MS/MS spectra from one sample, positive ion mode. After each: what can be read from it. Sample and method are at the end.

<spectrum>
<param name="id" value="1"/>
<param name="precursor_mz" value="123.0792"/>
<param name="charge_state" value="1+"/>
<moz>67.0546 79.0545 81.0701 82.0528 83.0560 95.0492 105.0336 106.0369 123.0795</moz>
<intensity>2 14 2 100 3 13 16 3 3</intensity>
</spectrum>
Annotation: Not annotated. RT 21 s.

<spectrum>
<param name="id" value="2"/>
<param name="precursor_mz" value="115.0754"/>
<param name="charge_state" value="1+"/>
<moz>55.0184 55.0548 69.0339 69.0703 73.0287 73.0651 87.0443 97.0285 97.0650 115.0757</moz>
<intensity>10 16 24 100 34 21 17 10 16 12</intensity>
<annotation>"C3H3O+ (loss of C3H8O)" "C4H7+ (loss of C2H4O2)" "C4H5O+ (loss of C2H6O)" "C5H9+ (loss of CH2O2)" "C3H5O2+ (loss of C3H6)" "C4H9O+ (loss of C2H2O)" "C4H7O2+ (loss of C2H4)" "" "C6H9O+ (loss of H2O)" "precursor"</annotation>
</spectrum>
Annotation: Likely formula C6H10O2 ([M+H]+, ion C6H11O2+). RT 21 s.
Possible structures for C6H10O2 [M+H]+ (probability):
- 4-Methyl-2-pentenoic acid, CC(C)C=CC(=O)O 0.05
- 2-Hexenoic acid, CCCC=CC(=O)O 0.04
- 5-Hexanolide, CC1CCCC(=O)O1 0.04
- none of these 0.87

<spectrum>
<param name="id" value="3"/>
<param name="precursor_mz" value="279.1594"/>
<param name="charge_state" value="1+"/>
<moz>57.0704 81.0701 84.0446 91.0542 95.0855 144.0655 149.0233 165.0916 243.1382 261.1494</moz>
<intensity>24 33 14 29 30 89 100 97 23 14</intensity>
<annotation>"C4H9+" "C6H9+" "" "C7H7+" "C7H11+" "" "C8H5O3+" "C10H13O2+" "C16H19O2+ (loss of 2 H2O)" "C16H21O3+ (loss of H2O)"</annotation>
</spectrum>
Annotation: Likely formula C16H22O4 ([M+H]+, ion C16H23O4+). RT 23 s.
Possible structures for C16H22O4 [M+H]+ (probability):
- alpha-Cehc, Cc1c(C)c2c(c(C)c1O)CCC(C)(CCC(=O)O)O2 0.13
- alpha-tocopheronolactone, Cc1c(C)c(O)c(CCC2(C)CCC(=O)O2)c(C)c1O 0.13
- none of these 0.74

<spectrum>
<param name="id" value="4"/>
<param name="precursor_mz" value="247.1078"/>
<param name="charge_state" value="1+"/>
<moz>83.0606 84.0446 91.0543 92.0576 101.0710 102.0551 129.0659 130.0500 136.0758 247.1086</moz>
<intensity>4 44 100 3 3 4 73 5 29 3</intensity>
<annotation>"C4H7N2+" "C4H6NO+" "C7H7+ benzyl/tropylium" "" "C4H9N2O+" "" "C5H9N2O2+ from *NC1CCC(=O)NC1=O" "" "C8H10NO+ from *NC(=O)Cc1ccccc1" "precursor"</annotation>
</spectrum>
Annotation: Level 2: Antineoplaston A10 | C13H14N2O3 | [M+H]+ | O=C1CCC(NC(=O)Cc2ccccc2)C(=O)N1. Compound class: Carboxylic acids and derivatives. RT 23 s.

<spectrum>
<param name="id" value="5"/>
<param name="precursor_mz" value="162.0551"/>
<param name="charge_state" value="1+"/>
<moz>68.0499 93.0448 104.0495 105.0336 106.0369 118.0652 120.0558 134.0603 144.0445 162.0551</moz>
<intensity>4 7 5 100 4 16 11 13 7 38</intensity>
<annotation>"" "" "C7H6N+ (loss of C2H2O2)" "C7H5O+ (loss of C2H3NO)" "" "C8H8N+ (loss of CO2)" "" "C8H8NO+ (loss of CO)" "C9H6NO+ (loss of H2O)" "precursor"</annotation>
</spectrum>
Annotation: The ion is C9H8NO2+. RT 24 s.

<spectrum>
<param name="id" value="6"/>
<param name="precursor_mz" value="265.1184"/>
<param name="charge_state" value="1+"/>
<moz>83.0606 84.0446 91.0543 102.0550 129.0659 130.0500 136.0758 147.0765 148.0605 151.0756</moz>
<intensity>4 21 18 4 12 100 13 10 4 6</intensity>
<annotation>"C4H7N2+" "C4H6NO+" "C7H7+ benzyl/tropylium" "C4H8NO2+" "C5H9N2O2+" "C5H8NO3+ from *C(CCC(N)=O)C(=O)O" "C8H10NO+ from *NC(=O)Cc1ccccc1" "C5H11N2O3+ from *NC(CCC(N)=O)C(=O)O" "" ""</annotation>
</spectrum>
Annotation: [M+H]+, C13H16N2O4, NC(=O)CCC(NC(=O)Cc1ccccc1)C(=O)O, Phenylacetylglutamine [level 2] Regioisomers cannot be ruled out by MS2. Compound class: Carboxylic acids and derivatives. RT 24 s.

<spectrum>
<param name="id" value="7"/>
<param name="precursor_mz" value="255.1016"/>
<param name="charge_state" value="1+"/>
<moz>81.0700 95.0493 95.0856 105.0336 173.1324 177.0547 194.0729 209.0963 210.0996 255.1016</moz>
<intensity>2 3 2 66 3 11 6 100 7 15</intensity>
<annotation>"" "" "" "C7H5O+ benzoyl" "" "C10H9O3+ from *C(=O)c1cccc(C(C)C(=O)O)c1" "" "C15H13O+ (loss of CH2O2)" "" "precursor"</annotation>
</spectrum>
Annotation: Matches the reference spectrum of Ketoprofen. Formula C16H14O3, ion [M+H]+, structure CC(C(=O)O)c1cccc(C(=O)c2ccccc2)c1. Belongs to Benzenoids / Benzene and substituted derivatives. RT 24 s.

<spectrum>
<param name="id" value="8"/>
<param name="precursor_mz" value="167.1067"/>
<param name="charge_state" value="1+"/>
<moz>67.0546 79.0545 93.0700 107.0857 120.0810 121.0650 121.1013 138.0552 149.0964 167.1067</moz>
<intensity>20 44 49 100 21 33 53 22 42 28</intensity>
<annotation>"C5H7+" "C6H7+ (loss of C4H8O2)" "C7H9+ (loss of C3H6O2)" "C8H11+ (loss of C2H4O2)" "" "C8H9O+ (loss of C2H6O)" "C9H13+ (loss of CH2O2)" "" "C10H13O+ (loss of H2O)" "precursor"</annotation>
</spectrum>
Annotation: The ion is best explained as C10H15O2+. RT 26 s.

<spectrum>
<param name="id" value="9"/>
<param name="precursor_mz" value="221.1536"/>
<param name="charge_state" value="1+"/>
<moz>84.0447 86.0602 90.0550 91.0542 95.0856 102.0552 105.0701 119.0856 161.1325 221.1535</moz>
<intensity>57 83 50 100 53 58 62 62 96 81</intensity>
<annotation>"" "" "" "C7H7+" "C7H11+" "" "C8H9+" "C9H11+" "C12H17+ (loss of C2H4O2)" "precursor"</annotation>
</spectrum>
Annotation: The ion is C14H21O2+. RT 29 s.

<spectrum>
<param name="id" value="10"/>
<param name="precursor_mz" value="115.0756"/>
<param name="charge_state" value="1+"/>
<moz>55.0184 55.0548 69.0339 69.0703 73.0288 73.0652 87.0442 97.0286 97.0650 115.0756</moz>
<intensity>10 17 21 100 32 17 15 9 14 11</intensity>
<annotation>"C3H3O+ (loss of C3H8O)" "C4H7+ (loss of C2H4O2)" "C4H5O+ (loss of C2H6O)" "C5H9+ (loss of CH2O2)" "C3H5O2+ (loss of C3H6)" "C4H9O+ (loss of C2H2O)" "C4H7O2+ (loss of C2H4)" "" "C6H9O+ (loss of H2O)" "precursor"</annotation>
</spectrum>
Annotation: Likely formula C6H10O2 ([M+H]+, ion C6H11O2+). Class: Lactones. RT 32 s.

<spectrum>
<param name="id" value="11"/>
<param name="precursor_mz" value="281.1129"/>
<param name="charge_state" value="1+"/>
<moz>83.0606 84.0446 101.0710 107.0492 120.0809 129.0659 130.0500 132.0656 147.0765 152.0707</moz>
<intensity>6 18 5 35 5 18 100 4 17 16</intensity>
<annotation>"C4H7N2+" "C4H6NO+" "C4H9N2O+" "C7H7O+" "" "C5H9N2O2+" "C5H8NO3+" "" "C5H11N2O3+" "C8H10NO2+"</annotation>
</spectrum>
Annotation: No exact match. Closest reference: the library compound, NC(=O)CCC(NC(=O)CCc1ccccc1)C(=O)O ([M+H]+ 279.1339), shifted by +1.9793 (+O -CH2). (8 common, 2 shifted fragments) Formula C13H16N2O5, [M+H]+. RT 35 s.

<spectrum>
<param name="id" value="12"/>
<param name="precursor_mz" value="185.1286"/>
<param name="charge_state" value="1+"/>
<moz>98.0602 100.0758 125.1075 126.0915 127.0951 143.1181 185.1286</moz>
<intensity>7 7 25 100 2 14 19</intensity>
<annotation>"C5H8NO+ (loss of C4H9NO)" "C5H10NO+ (loss of C4H7NO)" "C7H13N2+ (loss of C2H4O2)" "C7H12NO+ (loss of C2H5NO)" "" "C7H15N2O+ (loss of C2H2O)" "precursor"</annotation>
</spectrum>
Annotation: The ion is C9H17N2O2+. Class: Pyrrolidines. RT 37 s.

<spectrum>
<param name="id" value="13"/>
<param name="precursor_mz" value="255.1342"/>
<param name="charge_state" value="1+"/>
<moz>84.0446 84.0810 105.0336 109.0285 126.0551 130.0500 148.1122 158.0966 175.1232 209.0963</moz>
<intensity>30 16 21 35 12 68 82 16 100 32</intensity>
<annotation>"C4H6NO+" "C5H10N+" "C7H5O+" "C6H5O2+" "C6H8NO2+" "C5H8NO3+" "C10H14N+" "C11H12N+ (loss of CH7NO4)" "C11H15N2+ (loss of CH4O4)" ""</annotation>
</spectrum>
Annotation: Likely formula C12H18N2O4 ([M+H]+, ion C12H19N2O4+). Class: Carboxylic acids and derivatives. RT 39 s.
Possible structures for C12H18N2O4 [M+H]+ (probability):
- pyrraline, NC(CCCCn1c(C=O)ccc1CO)C(=O)O 0.20
- CCC=CC=CC(=O)NC(CCC(N)=O)C(=O)O (in silico) 0.03
- none of these 0.77

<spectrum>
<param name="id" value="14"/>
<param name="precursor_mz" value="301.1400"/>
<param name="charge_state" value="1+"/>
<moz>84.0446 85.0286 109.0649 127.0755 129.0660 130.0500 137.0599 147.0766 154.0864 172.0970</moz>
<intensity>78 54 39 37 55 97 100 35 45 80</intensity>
<annotation>"C4H6NO+" "C4H5O2+" "C7H9O+" "C7H11O2+" "C5H9N2O2+" "C5H8NO3+" "C8H9O2+" "C5H11N2O3+" "C8H12NO2+" "C8H14NO3+"</annotation>
</spectrum>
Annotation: Likely formula C13H20N2O6 ([M+H]+, ion C13H21N2O6+). Class: Carboxylic acids and derivatives. RT 42 s.

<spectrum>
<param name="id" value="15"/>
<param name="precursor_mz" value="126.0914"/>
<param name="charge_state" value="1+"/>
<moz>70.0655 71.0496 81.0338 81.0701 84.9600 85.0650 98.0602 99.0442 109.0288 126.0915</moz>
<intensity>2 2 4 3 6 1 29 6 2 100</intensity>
<annotation>"C4H8N+ (loss of C3H4O)" "C4H7O+ (loss of C3H5N)" "C5H5O+ (loss of C2H7N)" "C6H9+ (loss of CH3NO)" "" "C5H9O+ (loss of C2H3N)" "C5H8NO+ (loss of C2H4)" "" "" "precursor"</annotation>
</spectrum>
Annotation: The ion is C7H12NO+. Possibly formed in the source. RT 43 s.

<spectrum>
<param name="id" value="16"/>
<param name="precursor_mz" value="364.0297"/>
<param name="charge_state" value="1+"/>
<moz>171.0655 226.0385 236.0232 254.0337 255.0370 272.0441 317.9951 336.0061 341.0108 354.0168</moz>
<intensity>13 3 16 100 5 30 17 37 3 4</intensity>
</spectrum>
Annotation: Unassigned. RT 45 s.

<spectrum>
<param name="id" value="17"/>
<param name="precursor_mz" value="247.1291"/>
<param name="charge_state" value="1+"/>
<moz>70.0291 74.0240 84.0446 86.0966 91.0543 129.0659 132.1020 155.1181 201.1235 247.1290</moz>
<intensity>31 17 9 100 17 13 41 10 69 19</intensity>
<annotation>"C3H4NO+" "C2H4NO2+" "C4H6NO+" "C5H12N+" "C7H7+" "C5H9N2O2+" "C6H14NO2+" "C8H15N2O+ (loss of C2H4O4)" "C9H17N2O3+ (loss of CH2O2)" "precursor"</annotation>
</spectrum>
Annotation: Likely formula C10H18N2O5 ([M+H]+, ion C10H19N2O5+). RT 45 s.
Possible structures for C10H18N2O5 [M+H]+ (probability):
- beta-Aspartylleucine, CC(C)CC(NC(=O)CC(N)C(=O)O)C(=O)O 0.43
- Asp-Ile, CCC(C)C(NC(=O)C(N)CC(=O)O)C(=O)O 0.03
- none of these 0.54

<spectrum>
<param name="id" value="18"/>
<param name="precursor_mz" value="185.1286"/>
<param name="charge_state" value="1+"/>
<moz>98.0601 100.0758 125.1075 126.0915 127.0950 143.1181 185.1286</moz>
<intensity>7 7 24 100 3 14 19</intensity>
<annotation>"C5H8NO+ (loss of C4H9NO)" "C5H10NO+ (loss of C4H7NO)" "C7H13N2+ (loss of C2H4O2)" "C7H12NO+ (loss of C2H5NO)" "" "C7H15N2O+ (loss of C2H2O)" "precursor"</annotation>
</spectrum>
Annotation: The ion is C9H17N2O2+. Class: Pyrrolidines. RT 47 s.

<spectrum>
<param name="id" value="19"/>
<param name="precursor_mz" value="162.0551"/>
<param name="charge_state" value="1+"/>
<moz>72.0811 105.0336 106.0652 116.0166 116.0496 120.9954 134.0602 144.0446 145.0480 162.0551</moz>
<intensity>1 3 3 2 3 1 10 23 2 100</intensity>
<annotation>"" "C7H5O+ (loss of C2H3NO)" "C7H8N+ (loss of C2O2)" "" "C8H6N+ (loss of CH2O2)" "" "C8H8NO+ (loss of CO)" "C9H6NO+ (loss of H2O)" "" "precursor"</annotation>
</spectrum>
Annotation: The ion is C9H8NO2+. RT 48 s.

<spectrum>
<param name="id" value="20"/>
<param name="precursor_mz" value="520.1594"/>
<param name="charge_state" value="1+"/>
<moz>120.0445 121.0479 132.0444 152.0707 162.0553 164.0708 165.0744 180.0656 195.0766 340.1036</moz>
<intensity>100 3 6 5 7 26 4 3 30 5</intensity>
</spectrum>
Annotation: Not annotated. RT 49 s.

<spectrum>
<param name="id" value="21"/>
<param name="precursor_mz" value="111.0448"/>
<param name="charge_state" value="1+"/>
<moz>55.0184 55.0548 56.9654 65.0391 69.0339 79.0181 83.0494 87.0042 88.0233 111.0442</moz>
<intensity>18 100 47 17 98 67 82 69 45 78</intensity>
<annotation>"C3H3O+ (loss of C3H4O)" "C4H7+ (loss of C2O2)" "" "C5H5+ (loss of CH2O2)" "C4H5O+ (loss of C2H2O)" "C5H3O+ (loss of CH4O)" "C5H7O+ (loss of CO)" "" "" "precursor"</annotation>
</spectrum>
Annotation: The ion is C6H7O2+. RT 49 s.
Possible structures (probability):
- 4-hydroxy-3-methoxycyclopent-2-en-1-one, COC1=CC(=O)CC1O as [M+H-H2O]+ 0.20
- Hydroquinone, Oc1ccc(O)cc1 as [M+H]+ 0.07
- none of these 0.73

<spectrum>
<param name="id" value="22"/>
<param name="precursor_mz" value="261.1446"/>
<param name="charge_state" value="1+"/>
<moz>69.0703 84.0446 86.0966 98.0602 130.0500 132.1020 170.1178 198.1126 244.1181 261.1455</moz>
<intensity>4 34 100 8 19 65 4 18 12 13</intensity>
<annotation>"" "C4H6NO+" "C5H12N+" "" "C5H8NO3+" "C6H14NO2+" "C9H16NO2+ (loss of C2H5NO3)" "C10H16NO3+ (loss of CH5NO2)" "C11H18NO5+ (loss of NH3)" "precursor"</annotation>
</spectrum>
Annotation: Neutral formula C11H20N2O5 ([M+H]+); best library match gamma-Glutamylleucine, SMILES CC(C)CC(NC(=O)CCC(N)C(=O)O)C(=O)O. Regioisomers cannot be ruled out by MS2. Compound class: Carboxylic acids and derivatives. RT 50 s.

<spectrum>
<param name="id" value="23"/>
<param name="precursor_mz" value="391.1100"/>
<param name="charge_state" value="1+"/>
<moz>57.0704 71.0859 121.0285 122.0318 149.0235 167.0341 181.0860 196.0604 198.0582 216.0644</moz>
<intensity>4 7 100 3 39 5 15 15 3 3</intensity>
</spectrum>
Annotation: No confident match or formula. RT 51 s.

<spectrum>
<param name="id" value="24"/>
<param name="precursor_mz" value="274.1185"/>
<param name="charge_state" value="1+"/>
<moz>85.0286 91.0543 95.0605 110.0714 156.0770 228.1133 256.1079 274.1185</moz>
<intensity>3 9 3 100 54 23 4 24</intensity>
<annotation>"" "C7H7+ benzyl/tropylium" "C5H7N2+" "C5H8N3+ histidine immonium" "C6H10N3O2+ from *NC(Cc1cnc[nH]1)C(=O)O" "C13H14N3O+ (loss of CH2O2)" "C14H14N3O2+ (loss of H2O)" "precursor"</annotation>
</spectrum>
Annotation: C14H15N3O3, [M+H]+, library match (level 2). SMILES O=C(Cc1ccccc1)NC(Cc1cnc[nH]1)C(=O)O. RT 52 s.

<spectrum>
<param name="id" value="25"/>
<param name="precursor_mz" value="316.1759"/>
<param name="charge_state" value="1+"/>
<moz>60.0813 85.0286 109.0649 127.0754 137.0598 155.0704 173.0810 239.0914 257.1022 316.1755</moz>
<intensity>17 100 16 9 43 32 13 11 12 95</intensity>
<annotation>"C3H10N+" "C4H5O2+" "C7H9O+" "C7H11O2+" "C8H9O2+" "C8H11O3+" "C8H13O4+" "C12H15O5+ (loss of C3H11NO)" "C12H17O6+ (loss of C3H9N)" "precursor"</annotation>
</spectrum>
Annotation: Level 3: CAR 8:2;O2 | C15H25NO6 | [M+H]+. RT 52 s.

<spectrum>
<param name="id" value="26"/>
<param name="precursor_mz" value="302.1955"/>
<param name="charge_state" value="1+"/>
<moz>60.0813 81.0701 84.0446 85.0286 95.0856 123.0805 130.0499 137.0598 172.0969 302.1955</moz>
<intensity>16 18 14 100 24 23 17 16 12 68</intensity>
<annotation>"C3H10N+" "C6H9+" "C4H6NO+" "C4H5O2+" "C7H11+" "C8H11O+" "C5H8NO3+" "C8H9O2+" "C8H14NO3+" "precursor"</annotation>
</spectrum>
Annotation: CAR 8:1;O, C15H27NO5, [M+H]+; acylcarnitine by its class-specific fragments. RT 53 s.

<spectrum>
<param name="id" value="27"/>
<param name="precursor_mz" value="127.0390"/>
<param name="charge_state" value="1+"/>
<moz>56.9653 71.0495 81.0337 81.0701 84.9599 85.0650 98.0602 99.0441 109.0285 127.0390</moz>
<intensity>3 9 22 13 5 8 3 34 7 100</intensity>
<annotation>"" "C4H7O+ (loss of C2O2)" "C5H5O+ (loss of CH2O2)" "" "" "" "" "C5H7O2+ (loss of CO)" "C6H5O2+ (loss of H2O)" "precursor"</annotation>
</spectrum>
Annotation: The ion is C6H7O3+. RT 53 s.

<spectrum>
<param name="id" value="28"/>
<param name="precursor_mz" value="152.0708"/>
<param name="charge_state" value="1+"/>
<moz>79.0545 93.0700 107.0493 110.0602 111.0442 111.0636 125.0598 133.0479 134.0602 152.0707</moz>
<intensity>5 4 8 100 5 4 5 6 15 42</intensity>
<annotation>"C6H7+ (loss of C2H3NO2)" "C7H9+ (loss of CHNO2)" "C7H7O+ (loss of CH3NO)" "C6H8NO+ (loss of C2H2O)" "C6H7O2+ (loss of C2H3N)" "" "C7H9O2+ (loss of HCN)" "" "C8H8NO+ (loss of H2O)" "precursor"</annotation>
</spectrum>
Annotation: The ion is C8H10NO2+. RT 55 s.

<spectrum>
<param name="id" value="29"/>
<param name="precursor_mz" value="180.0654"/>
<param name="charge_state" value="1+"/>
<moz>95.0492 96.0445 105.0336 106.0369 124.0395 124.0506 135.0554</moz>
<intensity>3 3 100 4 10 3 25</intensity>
<annotation>"" "" "C7H5O+ (loss of C2H5NO2)" "" "C6H6NO2+ (loss of C3H4O)" "" ""</annotation>
</spectrum>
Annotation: The ion is C9H10NO3+. Class: Benzene and substituted derivatives. RT 56 s.

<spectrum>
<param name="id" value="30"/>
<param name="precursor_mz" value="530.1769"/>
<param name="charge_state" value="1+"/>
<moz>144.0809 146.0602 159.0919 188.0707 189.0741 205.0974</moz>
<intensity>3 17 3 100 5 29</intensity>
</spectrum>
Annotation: No annotation. RT 56 s.

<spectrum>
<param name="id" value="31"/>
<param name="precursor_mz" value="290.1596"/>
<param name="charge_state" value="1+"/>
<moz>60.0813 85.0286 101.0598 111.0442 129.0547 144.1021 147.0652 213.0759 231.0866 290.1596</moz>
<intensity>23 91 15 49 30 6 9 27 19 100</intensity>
<annotation>"C3H10N+" "C4H5O2+" "C5H9O2+" "C6H7O2+" "C6H9O3+" "C7H14NO2+" "" "C10H13O5+ (loss of C3H11NO)" "C10H15O6+ (loss of C3H9N)" "precursor"</annotation>
</spectrum>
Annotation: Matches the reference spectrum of CAR 6:1;O2: C13H23NO6, ion [M+H]+. (acylcarnitine). RT 56 s.

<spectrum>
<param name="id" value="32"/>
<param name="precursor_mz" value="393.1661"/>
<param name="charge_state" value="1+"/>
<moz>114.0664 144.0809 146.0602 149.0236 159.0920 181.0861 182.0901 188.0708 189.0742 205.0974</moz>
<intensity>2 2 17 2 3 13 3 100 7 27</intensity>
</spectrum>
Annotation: Unknown. RT 58 s.

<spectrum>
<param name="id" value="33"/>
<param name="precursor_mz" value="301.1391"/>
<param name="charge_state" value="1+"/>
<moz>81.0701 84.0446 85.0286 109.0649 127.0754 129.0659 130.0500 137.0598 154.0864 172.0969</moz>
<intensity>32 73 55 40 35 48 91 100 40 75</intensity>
<annotation>"C6H9+" "C4H6NO+" "C4H5O2+" "C7H9O+" "C7H11O2+" "C5H9N2O2+" "C5H8NO3+" "C8H9O2+" "C8H12NO2+" "C8H14NO3+"</annotation>
</spectrum>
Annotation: The ion is C13H21N2O6+. Class: Carboxylic acids and derivatives. RT 59 s.

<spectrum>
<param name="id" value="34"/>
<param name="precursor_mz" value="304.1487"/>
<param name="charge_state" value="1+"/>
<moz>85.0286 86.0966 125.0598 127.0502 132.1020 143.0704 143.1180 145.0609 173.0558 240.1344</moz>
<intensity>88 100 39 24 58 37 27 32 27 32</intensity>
<annotation>"C4H5O2+" "C5H12N+" "C7H9O2+" "C5H7N2O2+" "C6H14NO2+" "C7H11O3+" "C7H15N2O+" "C5H9N2O3+" "C6H9N2O4+" "C11H18N3O3+ (loss of CH2O2 + H2O)"</annotation>
</spectrum>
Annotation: Likely formula C12H21N3O6 ([M+H]+, ion C12H22N3O6+). RT 59 s.

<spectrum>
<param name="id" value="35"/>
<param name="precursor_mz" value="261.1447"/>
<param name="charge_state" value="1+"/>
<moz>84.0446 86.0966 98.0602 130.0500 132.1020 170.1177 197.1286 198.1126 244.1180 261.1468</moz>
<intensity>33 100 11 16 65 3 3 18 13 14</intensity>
<annotation>"C4H6NO+" "C5H12N+" "" "C5H8NO3+" "C6H14NO2+" "C9H16NO2+ (loss of C2H5NO3)" "" "C10H16NO3+ (loss of CH5NO2)" "C11H18NO5+ (loss of NH3)" "precursor"</annotation>
</spectrum>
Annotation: Level 2: gamma-Glutamylleucine | C11H20N2O5 | [M+H]+ | CC(C)CC(NC(=O)CCC(N)C(=O)O)C(=O)O Regioisomers cannot be ruled out by MS2. Class: Carboxylic acids and derivatives. RT 60 s.

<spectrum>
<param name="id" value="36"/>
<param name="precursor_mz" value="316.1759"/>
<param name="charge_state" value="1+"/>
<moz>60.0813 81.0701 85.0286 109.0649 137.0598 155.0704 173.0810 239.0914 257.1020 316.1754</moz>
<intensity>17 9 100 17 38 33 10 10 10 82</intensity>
<annotation>"C3H10N+" "C6H9+" "C4H5O2+" "C7H9O+" "C8H9O2+" "C8H11O3+" "C8H13O4+" "C12H15O5+ (loss of C3H11NO)" "C12H17O6+ (loss of C3H9N)" "precursor"</annotation>
</spectrum>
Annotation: Lipid: CAR 8:2;O2 (C15H25NO6, [M+H]+). RT 62 s.

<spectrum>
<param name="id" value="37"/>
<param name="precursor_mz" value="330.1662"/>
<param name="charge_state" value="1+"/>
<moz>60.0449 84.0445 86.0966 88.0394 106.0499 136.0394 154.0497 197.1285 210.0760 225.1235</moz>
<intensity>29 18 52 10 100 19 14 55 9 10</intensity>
<annotation>"C2H6NO+" "C4H6NO+" "C5H12N+" "C3H6NO2+" "C3H8NO3+" "C7H6NO2+" "C7H8NO3+" "C10H17N2O2+" "C10H12NO4+" "C11H17N2O3+"</annotation>
</spectrum>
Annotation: The ion is C14H24N3O6+. Class: Carboxylic acids and derivatives. RT 65 s.
Possible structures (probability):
- Glu-Leu-Ser, CC(C)CC(NC(=O)C(N)CCC(=O)O)C(=O)NC(CO)C(=O)O as [M+H-H2O]+ 0.12
- CC(C)CC(NC(=O)C1CCC(=O)N1)C(=O)NC(CO)C(=O)O as [M+H]+ (in silico) 0.07
- Glu-Ile-Ser, CCC(C)C(NC(=O)C(N)CCC(=O)O)C(=O)NC(CO)C(=O)O as [M+H-H2O]+ 0.04
- none of these 0.77

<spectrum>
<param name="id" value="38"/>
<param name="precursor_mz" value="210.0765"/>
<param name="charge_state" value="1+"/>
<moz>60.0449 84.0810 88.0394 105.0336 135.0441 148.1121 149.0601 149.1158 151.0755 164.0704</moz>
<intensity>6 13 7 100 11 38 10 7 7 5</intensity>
<annotation>"C2H6NO+" "" "C3H6NO2+" "C7H5O+" "C8H7O2+ (loss of C2H5NO2)" "" "C9H9O2+ (loss of CH3NO2)" "" "C9H11O2+ (loss of CHNO2)" "C9H10NO2+ (loss of CH2O2)"</annotation>
</spectrum>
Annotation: The ion is C10H12NO4+. RT 65 s.

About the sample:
Source: Homo sapiens
Mass spectrometer: Q Exactive
Study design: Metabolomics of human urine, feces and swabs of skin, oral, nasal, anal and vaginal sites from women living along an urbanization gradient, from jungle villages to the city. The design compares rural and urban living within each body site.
Sample metadata: extract: methanol; method: C18 positive ESI, Q Exactive; clinical group: healthy; material: urine
Title: Amerindians UrbanizationGradient
Accession: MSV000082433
